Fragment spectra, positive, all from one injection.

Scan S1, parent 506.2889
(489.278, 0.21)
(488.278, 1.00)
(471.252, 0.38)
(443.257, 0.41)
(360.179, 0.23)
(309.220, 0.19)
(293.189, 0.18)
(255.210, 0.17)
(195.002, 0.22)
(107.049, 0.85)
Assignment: The ion is C31H40NO5+. Confidence 0.99. Retention time: 6.4 min.
Fragment ions: 107.049 C7H7O+; 255.210 C19H27+; 293.189 C21H25O+; 309.220 C22H29O+ (C9H11NO4 lost); 360.179 C20H26NO5+ (C11H14 lost); 443.257 C30H35O3+ (CH5NO2 lost); 471.252 C31H35O4+ (H2O + NH3 lost); 488.278 C31H38NO4+ (H2O lost)

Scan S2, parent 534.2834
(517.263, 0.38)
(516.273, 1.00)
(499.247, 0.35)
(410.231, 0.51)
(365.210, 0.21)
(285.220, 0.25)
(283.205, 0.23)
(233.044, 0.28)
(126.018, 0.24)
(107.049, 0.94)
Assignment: The ion is C32H40NO6+. Confidence 0.99. Retention time: 6.4 min.
Fragment ions: 107.049 C7H7O+; 126.018 C5H4NO3+; 233.044 C12H9O5+; 283.205 C20H27O+; 285.220 C20H29O+; 365.210 C24H29O3+ (C8H11NO3 lost); 410.231 C25H32NO4+ (C7H8O2 lost); 499.247 C32H35O5+ (H2O + NH3 lost); 516.273 C32H38NO5+ (H2O lost)

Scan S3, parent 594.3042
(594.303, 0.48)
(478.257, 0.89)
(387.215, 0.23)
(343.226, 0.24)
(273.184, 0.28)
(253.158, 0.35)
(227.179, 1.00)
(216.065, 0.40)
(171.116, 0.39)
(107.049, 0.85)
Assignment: Formula C34H43NO8 ([M+H]+), rings plus double bonds: 14. No structure assigned. Retention time: 6.5 min.
Fragment ions: 107.049 C7H7O+; 171.116 C13H15+; 216.065 C12H10NO3+; 227.179 C17H23+; 253.158 C18H21O+; 273.184 C18H25O2+; 343.226 C22H31O3+; 387.215 C23H31O5+; 478.257 C29H36NO5+ (C5H8O3 lost); 594.303 precursor

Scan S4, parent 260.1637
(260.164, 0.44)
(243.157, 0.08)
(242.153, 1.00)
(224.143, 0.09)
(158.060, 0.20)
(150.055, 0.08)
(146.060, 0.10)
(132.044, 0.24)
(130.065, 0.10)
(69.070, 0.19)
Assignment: The ion is C16H22NO2+. Confidence 1.00. Retention time: 6.7 min.
Fragment ions: 69.070 C5H9+ (C11H13NO2 lost); 130.065 C9H8N+ (C7H14O2 lost); 132.044 C8H6NO+ (C8H16O lost); 146.060 C9H8NO+ (C7H14O lost); 150.055 C8H8NO2+ (C8H14 lost); 158.060 C10H8NO+ (C6H14O lost); 224.143 C16H18N+ (2 H2O lost); 242.153 C16H20NO+ (H2O lost); 260.164 precursor

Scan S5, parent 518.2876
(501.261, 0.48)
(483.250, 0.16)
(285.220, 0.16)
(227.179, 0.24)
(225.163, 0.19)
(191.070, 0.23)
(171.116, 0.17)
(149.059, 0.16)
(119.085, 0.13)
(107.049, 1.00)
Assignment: The ion is C32H40NO5+. Confidence 0.98. Retention time: 6.7 min.
Fragment ions: 107.049 C7H7O+; 119.085 C9H11+; 149.059 C9H9O2+; 171.116 C13H15+; 191.070 C11H11O3+; 225.163 C17H21+; 227.179 C17H23+; 285.220 C20H29O+; 501.261 C32H37O5+ (NH3 lost)

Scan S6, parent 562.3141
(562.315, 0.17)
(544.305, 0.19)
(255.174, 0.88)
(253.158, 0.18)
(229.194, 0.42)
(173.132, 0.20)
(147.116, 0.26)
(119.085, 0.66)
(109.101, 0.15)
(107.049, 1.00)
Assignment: Ion formula probably C34H44NO6+. Confidence 0.60. Retention time: 6.8 min.
Fragment ions: 107.049 C7H7O+; 109.101 C8H13+; 119.085 C9H11+; 147.116 C11H15+; 173.132 C13H17+; 229.194 C17H25+; 253.158 C18H21O+; 255.174 C18H23O+; 544.305 C34H42NO5+ (H2O lost); 562.315 precursor

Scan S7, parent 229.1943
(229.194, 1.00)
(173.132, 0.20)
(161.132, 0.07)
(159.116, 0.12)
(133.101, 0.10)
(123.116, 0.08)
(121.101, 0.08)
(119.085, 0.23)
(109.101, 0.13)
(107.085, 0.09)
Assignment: The ion is C17H25+. Confidence 0.99. Retention time: 6.9 min.
Fragment ions: 107.085 C8H11+ (C9H14 lost); 109.101 C8H13+ (C9H12 lost); 119.085 C9H11+ (C8H14 lost); 123.116 C9H15+ (C8H10 lost); 133.101 C10H13+ (C7H12 lost); 159.116 C12H15+ (C5H10 lost); 161.132 C12H17+ (C5H8 lost); 173.132 C13H17+ (C4H8 lost); 229.194 precursor

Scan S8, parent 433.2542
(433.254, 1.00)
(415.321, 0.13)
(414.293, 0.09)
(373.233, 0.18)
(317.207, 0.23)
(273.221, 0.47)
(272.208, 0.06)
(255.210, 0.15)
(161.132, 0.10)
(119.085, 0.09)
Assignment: Ion C23H38NaO6+, likely [M+Na]+ of C23H38O6; structure open. Confidence 0.95. Retention time: 6.9 min.
Fragment ions: 119.085 C9H11+; 161.132 C12H17+; 255.210 C19H27+ (C4H11NaO6 lost); 273.221 C19H29O+ (C4H9NaO5 lost); 317.207 C18H30NaO3+ (C5H8O3 lost); 373.233 C21H34NaO4+ (C2H4O2 lost); 433.254 precursor

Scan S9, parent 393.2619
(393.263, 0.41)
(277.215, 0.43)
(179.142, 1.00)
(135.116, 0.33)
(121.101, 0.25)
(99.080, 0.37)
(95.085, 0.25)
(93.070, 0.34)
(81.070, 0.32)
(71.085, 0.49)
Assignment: Ion formula probably C23H37O5+. Confidence 0.50. Retention time: 6.9 min.
Fragment ions: 71.085 C5H11+; 81.070 C6H9+; 93.070 C7H9+; 95.085 C7H11+; 99.080 C6H11O+; 135.116 C10H15+; 179.142 C12H19O+; 277.215 C18H29O2+ (C5H8O3 lost); 393.263 precursor

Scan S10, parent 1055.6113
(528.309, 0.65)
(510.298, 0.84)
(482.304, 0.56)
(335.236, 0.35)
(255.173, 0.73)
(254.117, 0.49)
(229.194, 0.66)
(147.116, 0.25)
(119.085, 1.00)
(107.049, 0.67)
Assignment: The ion is C68H83N2O8+. Another ion of the same compound would help confirm this. Confidence 0.92. Retention time: 6.9 min.
Fragment ions: 107.049 C7H7O+; 119.085 C9H11+; 147.116 C11H15+; 229.194 C17H25+; 254.117 C16H16NO2+; 255.173 C18H23O+; 335.236 C24H31O+; 482.304 C33H40NO2+; 510.298 C34H40NO3+

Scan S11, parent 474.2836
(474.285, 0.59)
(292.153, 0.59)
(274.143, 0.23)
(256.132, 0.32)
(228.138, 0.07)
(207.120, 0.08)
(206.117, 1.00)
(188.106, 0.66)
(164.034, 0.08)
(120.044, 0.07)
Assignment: Ion formula probably C27H40NO6+. Another ion of the same compound would help confirm this. Confidence 0.67. Retention time: 6.9 min.
Fragment ions: 120.044 C7H6NO+; 164.034 C8H6NO3+; 188.106 C12H14NO+; 206.117 C12H16NO2+; 228.138 C15H18NO+; 256.132 C16H18NO2+; 274.143 C16H20NO3+; 292.153 C16H22NO4+ (C11H18O2 lost); 474.285 precursor

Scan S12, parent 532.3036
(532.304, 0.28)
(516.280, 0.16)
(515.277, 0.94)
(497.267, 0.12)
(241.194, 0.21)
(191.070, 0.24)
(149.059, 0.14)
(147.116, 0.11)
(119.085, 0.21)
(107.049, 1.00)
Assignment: The ion is C33H42NO5+. Confidence 0.98. Retention time: 7.0 min.
Fragment ions: 107.049 C7H7O+; 119.085 C9H11+; 147.116 C11H15+; 149.059 C9H9O2+; 191.070 C11H11O3+; 241.194 C18H25+; 497.267 C33H37O4+ (H2O + NH3 lost); 515.277 C33H39O5+ (NH3 lost); 532.304 precursor

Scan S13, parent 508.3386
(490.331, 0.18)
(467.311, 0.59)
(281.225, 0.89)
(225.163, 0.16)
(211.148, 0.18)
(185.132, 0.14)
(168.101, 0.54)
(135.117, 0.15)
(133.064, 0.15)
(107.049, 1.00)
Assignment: The ion is best explained as C25H51NO7P+. Retention time: 7.4 min.
Fragment ions: 107.049 C7H7O+; 133.064 C9H9O+; 135.117 C10H15+; 168.101 C9H14NO2+; 185.132 C14H17+; 211.148 C16H19+; 225.163 C17H21+; 467.311 C23H48O7P+ (C2H3N lost)

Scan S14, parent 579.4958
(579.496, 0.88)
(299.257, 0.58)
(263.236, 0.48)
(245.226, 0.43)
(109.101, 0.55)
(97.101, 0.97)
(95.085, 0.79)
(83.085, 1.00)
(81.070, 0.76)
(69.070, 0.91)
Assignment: The ion is C36H67O5+. Another ion of the same compound would help confirm this. Confidence 0.97. Retention time: 7.4 min.
Fragment ions: 69.070 C5H9+; 81.070 C6H9+; 83.085 C6H11+; 95.085 C7H11+; 97.101 C7H13+; 109.101 C8H13+; 245.226 C18H29+; 263.236 C18H31O+; 299.257 C18H35O3+; 579.496 precursor

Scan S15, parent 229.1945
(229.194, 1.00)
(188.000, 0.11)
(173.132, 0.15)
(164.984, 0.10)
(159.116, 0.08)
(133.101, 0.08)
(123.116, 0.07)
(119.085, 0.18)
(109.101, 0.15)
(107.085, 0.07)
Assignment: The ion is C17H25+. Confidence 0.99. Retention time: 7.5 min.
Fragment ions: 107.085 C8H11+ (C9H14 lost); 109.101 C8H13+ (C9H12 lost); 119.085 C9H11+ (C8H14 lost); 123.116 C9H15+ (C8H10 lost); 133.101 C10H13+ (C7H12 lost); 159.116 C12H15+ (C5H10 lost); 173.132 C13H17+ (C4H8 lost); 229.194 precursor

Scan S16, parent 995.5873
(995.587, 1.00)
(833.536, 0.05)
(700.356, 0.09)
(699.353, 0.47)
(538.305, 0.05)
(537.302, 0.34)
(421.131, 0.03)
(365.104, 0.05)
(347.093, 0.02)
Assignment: Unknown. Retention time: 7.6 min.

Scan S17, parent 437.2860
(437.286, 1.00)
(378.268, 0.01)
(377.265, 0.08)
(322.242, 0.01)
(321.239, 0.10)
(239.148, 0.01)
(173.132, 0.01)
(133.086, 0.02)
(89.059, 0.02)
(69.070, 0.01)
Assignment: Ion C23H42NaO6+, likely [M+Na]+ of C23H42O6; structure open. Confidence 0.98. Retention time: 7.6 min.
Fragment ions: 69.070 C5H9+; 173.132 C13H17+; 239.148 C10H23O6+ (C13H19Na lost); 321.239 C18H34NaO3+ (C5H8O3 lost); 377.265 C21H38NaO4+ (C2H4O2 lost); 437.286 precursor

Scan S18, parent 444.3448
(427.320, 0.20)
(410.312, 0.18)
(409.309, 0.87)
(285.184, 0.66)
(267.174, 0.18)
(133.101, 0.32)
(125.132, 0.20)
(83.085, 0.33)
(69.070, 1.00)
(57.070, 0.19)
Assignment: Ion C28H46NO3+, likely [M+NH4]+ of C28H42O3; structure open. Confidence 0.99. Retention time: 7.7 min.
Candidates for C28H42O3 [M+NH4]+, with the chance of each: (14alpha,22e)-14-hydroxyergosta-7,22-diene-3,6-dione, CC(C)C(C)C=CC(C)C1CCC2(O)C3=CC(=O)C4CC(=O)CCC4(C)C3CCC12C, p=0.11; other, p=0.89
Fragment ions: 57.070 C4H9+; 69.070 C5H9+; 83.085 C6H11+; 125.132 C9H17+; 133.101 C10H13+; 285.184 C19H25O2+ (C9H21NO lost); 409.309 C28H41O2+ (H2O + NH3 lost); 427.320 C28H43O3+ (NH3 lost)

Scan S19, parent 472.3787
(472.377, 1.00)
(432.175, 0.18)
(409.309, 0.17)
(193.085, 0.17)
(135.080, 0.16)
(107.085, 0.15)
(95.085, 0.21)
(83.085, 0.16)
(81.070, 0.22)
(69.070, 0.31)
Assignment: The ion is C30H50NO3+. Confidence 0.95. Retention time: 7.7 min.
Fragment ions: 69.070 C5H9+; 81.070 C6H9+; 83.085 C6H11+; 95.085 C7H11+; 107.085 C8H11+; 135.080 C9H11O+; 193.085 C11H13O3+; 409.309 C28H41O2+ (C2H9NO lost); 472.377 precursor

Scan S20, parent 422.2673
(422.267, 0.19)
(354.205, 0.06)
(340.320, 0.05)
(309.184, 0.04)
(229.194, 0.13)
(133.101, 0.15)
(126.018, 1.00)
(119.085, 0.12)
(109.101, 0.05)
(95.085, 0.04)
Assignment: The ion is C27H36NO3+. Confidence 0.95. Retention time: 7.8 min.
Fragment ions: 95.085 C7H11+; 109.101 C8H13+; 119.085 C9H11+; 126.018 C5H4NO3+; 133.101 C10H13+; 229.194 C17H25+ (C10H11NO3 lost); 309.184 C21H25O2+ (C6H11NO lost); 354.205 C22H28NO3+ (C5H8 lost); 422.267 precursor

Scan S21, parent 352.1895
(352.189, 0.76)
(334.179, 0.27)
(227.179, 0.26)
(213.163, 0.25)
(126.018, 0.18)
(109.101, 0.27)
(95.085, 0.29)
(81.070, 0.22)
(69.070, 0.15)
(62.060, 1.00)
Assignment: Ion formula probably C22H26NO3+. Confidence 0.81. Retention time: 7.9 min.
Fragment ions: 62.060 C2H8NO+; 69.070 C5H9+; 81.070 C6H9+; 95.085 C7H11+; 109.101 C8H13+; 126.018 C5H4NO3+; 213.163 C16H21+ (C6H5NO3 lost); 227.179 C17H23+ (C5H3NO3 lost); 334.179 C22H24NO2+ (H2O lost); 352.189 precursor

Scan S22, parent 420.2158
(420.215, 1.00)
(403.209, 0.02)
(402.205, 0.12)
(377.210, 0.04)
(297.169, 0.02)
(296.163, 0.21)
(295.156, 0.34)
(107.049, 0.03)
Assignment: Ion formula probably C26H30NO4+. Confidence 0.73. Retention time: 7.9 min.
Fragment ions: 107.049 C7H7O+; 295.156 C19H21NO2+•; 296.163 C19H22NO2+ (C7H8O2 lost); 377.210 C25H29O3+ (HNCO lost); 402.205 C26H28NO3+ (H2O lost); 420.215 precursor

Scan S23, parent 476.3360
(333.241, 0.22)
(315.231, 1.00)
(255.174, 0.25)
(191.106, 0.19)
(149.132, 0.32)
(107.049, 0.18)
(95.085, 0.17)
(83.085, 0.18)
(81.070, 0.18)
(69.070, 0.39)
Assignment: Ion formula probably C28H46NO5+. Confidence 0.81. Retention time: 8.0 min.
Fragment ions: 69.070 C5H9+; 81.070 C6H9+; 83.085 C6H11+; 95.085 C7H11+; 107.049 C7H7O+; 149.132 C11H17+; 191.106 C12H15O2+; 255.174 C18H23O+; 315.231 C21H31O2+ (C7H15NO3 lost); 333.241 C21H33O3+ (C7H13NO2 lost)

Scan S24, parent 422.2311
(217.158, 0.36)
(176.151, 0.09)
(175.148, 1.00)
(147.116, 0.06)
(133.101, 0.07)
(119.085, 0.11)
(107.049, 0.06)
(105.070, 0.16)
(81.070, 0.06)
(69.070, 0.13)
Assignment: The ion is C26H32NO4+. Confidence 0.98. Retention time: 8.7 min.
Fragment ions: 69.070 C5H9+; 81.070 C6H9+; 105.070 C8H9+; 107.049 C7H7O+; 119.085 C9H11+; 133.101 C10H13+; 147.116 C11H15+; 175.148 C13H19+; 217.158 C15H21O+

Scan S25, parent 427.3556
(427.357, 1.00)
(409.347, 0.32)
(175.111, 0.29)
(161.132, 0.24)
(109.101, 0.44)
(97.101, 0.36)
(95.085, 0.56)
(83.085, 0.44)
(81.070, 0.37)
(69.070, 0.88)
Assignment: Level 3: related to the [M+H]+ ion of Ergosterol peroxide, CC(C)C(C)C=CC(C)C1CCC2C1(C)CCC1C23C=CC2(CC(O)CCC12C)OO3, with +CH2 -O (-1.9793 Da). That gives C29H46O2 ([M+H]+). Treat the relationship as a lead only. Retention time: 9.0 min.
Fragment ions: 69.070 C5H9+; 81.070 C6H9+; 83.085 C6H11+; 95.085 C7H11+; 97.101 C7H13+; 109.101 C8H13+; 161.132 C12H17+; 175.111 C12H15O+; 427.357 precursor

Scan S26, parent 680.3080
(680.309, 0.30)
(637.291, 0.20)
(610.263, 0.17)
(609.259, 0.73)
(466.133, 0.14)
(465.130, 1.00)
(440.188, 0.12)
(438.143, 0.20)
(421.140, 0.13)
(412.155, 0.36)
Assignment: No annotation. Retention time: 9.1 min.

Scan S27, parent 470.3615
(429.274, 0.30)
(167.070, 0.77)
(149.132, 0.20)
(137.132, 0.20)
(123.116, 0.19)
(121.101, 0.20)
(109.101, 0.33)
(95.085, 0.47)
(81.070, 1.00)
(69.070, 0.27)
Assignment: The ion is C30H48NO3+. Confidence 1.00. Retention time: 9.2 min.
Fragment ions: 69.070 C5H9+; 81.070 C6H9+; 95.085 C7H11+; 109.101 C8H13+; 123.116 C9H15+; 137.132 C10H17+; 149.132 C11H17+; 167.070 C9H11O3+

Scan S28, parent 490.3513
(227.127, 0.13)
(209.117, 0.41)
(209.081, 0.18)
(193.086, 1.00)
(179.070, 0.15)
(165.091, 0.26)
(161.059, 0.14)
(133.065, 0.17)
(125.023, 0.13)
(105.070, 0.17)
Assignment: Ion formula probably C29H48NO5+. Confidence 0.87. Retention time: 9.3 min.
Fragment ions: 105.070 C8H9+; 125.023 C6H5O3+; 133.065 C9H9O+; 161.059 C10H9O2+; 165.091 C10H13O2+; 179.070 C10H11O3+; 193.086 C11H13O3+; 209.081 C11H13O4+; 209.117 C12H17O3+; 227.127 C12H19O4+

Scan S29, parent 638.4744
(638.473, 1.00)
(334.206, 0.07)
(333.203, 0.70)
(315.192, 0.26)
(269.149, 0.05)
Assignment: Not annotated. Retention time: 9.3 min.

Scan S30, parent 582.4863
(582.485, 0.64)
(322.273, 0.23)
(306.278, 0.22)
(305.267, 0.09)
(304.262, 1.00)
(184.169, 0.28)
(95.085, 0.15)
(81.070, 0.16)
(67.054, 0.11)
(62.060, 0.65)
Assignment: Level 4: C38H63NO3 | [M+H]+. Retention time: 9.4 min.
Fragment ions: 62.060 C2H8NO+; 67.054 C5H7+; 81.070 C6H9+; 95.085 C7H11+; 184.169 C11H22NO+; 304.262 C20H34NO+; 306.278 C20H36NO+; 322.273 C20H36NO2+; 582.485 precursor

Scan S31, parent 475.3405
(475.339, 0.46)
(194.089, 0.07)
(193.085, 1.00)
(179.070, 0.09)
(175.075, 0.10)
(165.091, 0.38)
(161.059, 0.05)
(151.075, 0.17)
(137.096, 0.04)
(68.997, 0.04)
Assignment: The ion is C29H47O5+. Confidence 0.95. Retention time: 9.5 min.
Fragment ions: 68.997 C3HO2+; 137.096 C9H13O+; 151.075 C9H11O2+; 161.059 C10H9O2+; 165.091 C10H13O2+; 175.075 C11H11O2+; 179.070 C10H11O3+; 193.085 C11H13O3+; 475.339 precursor

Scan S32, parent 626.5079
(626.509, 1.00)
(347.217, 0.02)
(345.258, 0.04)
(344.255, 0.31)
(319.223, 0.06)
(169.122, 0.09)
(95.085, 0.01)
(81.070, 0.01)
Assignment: Not annotated. Retention time: 10.0 min.

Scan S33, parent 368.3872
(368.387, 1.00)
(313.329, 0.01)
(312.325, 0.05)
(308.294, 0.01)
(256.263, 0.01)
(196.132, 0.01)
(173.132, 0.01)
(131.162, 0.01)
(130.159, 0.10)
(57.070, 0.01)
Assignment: Ion C24H50NO+, likely [M+H]+ of C24H49NO; structure open. Confidence 0.98. Retention time: 10.2 min.
Candidates for C24H49NO [M+H]+, with the chance of each: N,N-dibutylhexadecanamide, CCCCCCCCCCCCCCCC(=O)N(CCCC)CCCC, p=0.50; other, p=0.50
Fragment ions: 57.070 C4H9+; 130.159 C8H20N+; 256.263 C16H34NO+ (C8H16 lost); 312.325 C20H42NO+ (C4H8 lost); 368.387 precursor

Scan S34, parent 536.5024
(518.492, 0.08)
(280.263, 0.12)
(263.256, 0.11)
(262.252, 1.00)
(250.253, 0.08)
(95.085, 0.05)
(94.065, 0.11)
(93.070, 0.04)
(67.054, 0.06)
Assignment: Ion C34H66NO3+, likely [M+H]+ of C34H65NO3; structure open. Confidence 0.96. Retention time: 10.5 min.
Fragment ions: 67.054 C5H7+; 93.070 C7H9+; 94.065 C6H8N+; 95.085 C7H11+; 250.253 C17H32N+; 262.252 C18H32N+; 280.263 C18H34NO+; 518.492 C34H64NO2+ (H2O lost)

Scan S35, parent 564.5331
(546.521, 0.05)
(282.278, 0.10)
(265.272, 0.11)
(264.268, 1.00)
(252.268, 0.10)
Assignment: Head-group and chain ions give ceramide: Cer 18:1;O2/18:1, C36H69NO3, [M+H]+. Retention time: 11.0 min.
Fragment ions: 252.268 C17H34N+; 264.268 C18H34N+; 282.278 C18H36NO+; 546.521 C36H68NO2+ (H2O lost)

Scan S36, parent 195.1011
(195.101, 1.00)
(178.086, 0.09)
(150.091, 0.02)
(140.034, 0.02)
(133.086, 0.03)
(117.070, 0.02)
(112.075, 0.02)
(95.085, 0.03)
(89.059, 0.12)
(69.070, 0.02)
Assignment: The ion is C11H15O3+. Confidence 0.99. Retention time: 12.0 min.
Fragment ions: 69.070 C5H9+ (C6H6O3 lost); 95.085 C7H11+ (C4H4O3 lost); 117.070 C9H9+ (C2H6O3 lost); 195.101 precursor

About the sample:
Organism or sample type: Alternaria
Mass spectrometer: Q Exactive
Study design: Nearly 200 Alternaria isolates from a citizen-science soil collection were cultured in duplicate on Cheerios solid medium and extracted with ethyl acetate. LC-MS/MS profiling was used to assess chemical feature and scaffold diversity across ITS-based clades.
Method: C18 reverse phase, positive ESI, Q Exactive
Time: 3 weeks
Material: fungal culture extract
Extract: ethyl acetate
Project: Chemical and Genetic Fungal Diversity
Accession: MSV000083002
